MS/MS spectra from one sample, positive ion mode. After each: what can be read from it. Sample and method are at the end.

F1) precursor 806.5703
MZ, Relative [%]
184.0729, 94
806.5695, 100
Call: [M+H]+ of PC 38:6, C46H80NO8P. Elutes at 3.6 min.
Peak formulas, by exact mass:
- 184.0729 = C5H15NO4P+
- 806.5695 = precursor

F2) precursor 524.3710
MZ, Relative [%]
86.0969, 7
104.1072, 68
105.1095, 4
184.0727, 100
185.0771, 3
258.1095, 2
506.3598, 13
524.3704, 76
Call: lysophosphatidylcholine; LPC 18:0; C26H54NO7P; [M+H]+. Elutes at 3.7 min.
Peak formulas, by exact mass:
- 86.0969 = C5H12N+
- 104.1072 = C5H14NO+
- 184.0727 = C5H15NO4P+
- 506.3598 = C26H53NO6P+ (loss of H2O)
- 524.3704 = precursor

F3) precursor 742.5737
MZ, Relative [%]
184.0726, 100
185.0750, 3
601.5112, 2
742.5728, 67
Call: Lipid: PC O-34:3 (C42H80NO7P, [M+H]+). Elutes at 3.8 min.
Peak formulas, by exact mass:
- 184.0726 = C5H15NO4P+
- 742.5728 = precursor

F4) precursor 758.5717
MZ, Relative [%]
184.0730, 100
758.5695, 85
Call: C42H81NO8P+; most likely C42H80NO8P as [M+H]+. No structure assigned. Class: Glycerophospholipids. Elutes at 3.8 min.
Peak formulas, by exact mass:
- 184.0730 = C5H15NO4P+
- 758.5695 = precursor

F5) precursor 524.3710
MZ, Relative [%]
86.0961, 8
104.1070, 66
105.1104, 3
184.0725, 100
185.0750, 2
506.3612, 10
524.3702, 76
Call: LPC 18:0, C26H54NO7P, [M+H]+; lysophosphatidylcholine by its class-specific fragments. Elutes at 3.8 min.
Peak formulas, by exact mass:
- 86.0961 = C5H12N+
- 104.1070 = C5H14NO+
- 184.0725 = C5H15NO4P+
- 506.3612 = C26H53NO6P+ (loss of H2O)
- 524.3702 = precursor

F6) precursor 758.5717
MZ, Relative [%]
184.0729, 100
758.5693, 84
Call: C42H81NO8P+; most likely C42H80NO8P as [M+H]+. No structure assigned. Class: Glycerophospholipids. Elutes at 3.8 min.
Peak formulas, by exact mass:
- 184.0729 = C5H15NO4P+
- 758.5693 = precursor

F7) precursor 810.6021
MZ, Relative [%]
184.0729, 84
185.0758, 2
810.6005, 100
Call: [M+H]+ of PC 38:4, C46H84NO8P. Elutes at 3.9 min.
Peak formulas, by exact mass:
- 184.0729 = C5H15NO4P+
- 810.6005 = precursor

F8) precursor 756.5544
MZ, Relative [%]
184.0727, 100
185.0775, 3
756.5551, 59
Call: C42H79NO8P+; most likely C42H78NO8P as [M+H]+. No structure assigned. Class: Glycerophospholipids. Elutes at 3.9 min.
Peak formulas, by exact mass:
- 184.0727 = C5H15NO4P+
- 756.5551 = precursor

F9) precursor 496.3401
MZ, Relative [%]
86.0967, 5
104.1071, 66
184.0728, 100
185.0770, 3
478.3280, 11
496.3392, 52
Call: LPC 16:0, C24H50NO7P, [M+H]+; lysophosphatidylcholine by its class-specific fragments. Elutes at 3.9 min.
Peak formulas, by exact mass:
- 86.0967 = C5H12N+
- 104.1071 = C5H14NO+
- 184.0728 = C5H15NO4P+
- 478.3280 = C24H49NO6P+ (loss of H2O)
- 496.3392 = precursor

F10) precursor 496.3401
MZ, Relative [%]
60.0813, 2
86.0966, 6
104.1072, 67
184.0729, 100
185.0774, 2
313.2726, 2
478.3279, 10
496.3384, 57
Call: [M+H]+ of LPC 16:0, C24H50NO7P (rule-based lipid annotation). Elutes at 4.0 min.
Peak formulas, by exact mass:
- 86.0966 = C5H12N+
- 104.1072 = C5H14NO+
- 184.0729 = C5H15NO4P+
- 478.3279 = C24H49NO6P+ (loss of H2O)
- 496.3384 = precursor

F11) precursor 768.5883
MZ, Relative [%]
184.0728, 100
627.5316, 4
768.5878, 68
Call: ether phosphatidylcholine; PC O-36:4; C44H82NO7P; [M+H]+. Elutes at 4.0 min.
Peak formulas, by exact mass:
- 184.0728 = C5H15NO4P+
- 768.5878 = precursor

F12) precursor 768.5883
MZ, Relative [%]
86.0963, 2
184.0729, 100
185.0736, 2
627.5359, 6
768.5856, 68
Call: ether phosphatidylcholine; PC O-36:4; C44H82NO7P; [M+H]+. Elutes at 4.0 min.
Peak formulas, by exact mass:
- 184.0729 = C5H15NO4P+
- 627.5359 = C41H71O4+
- 768.5856 = precursor

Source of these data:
Source: Homo sapiens
Mass spectrometer: 6545 Q-TOF LC/MS
Dose: 10 uL injection
Project: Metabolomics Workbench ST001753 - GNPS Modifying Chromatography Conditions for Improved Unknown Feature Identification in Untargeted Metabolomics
Keywords: GNPS
Accession: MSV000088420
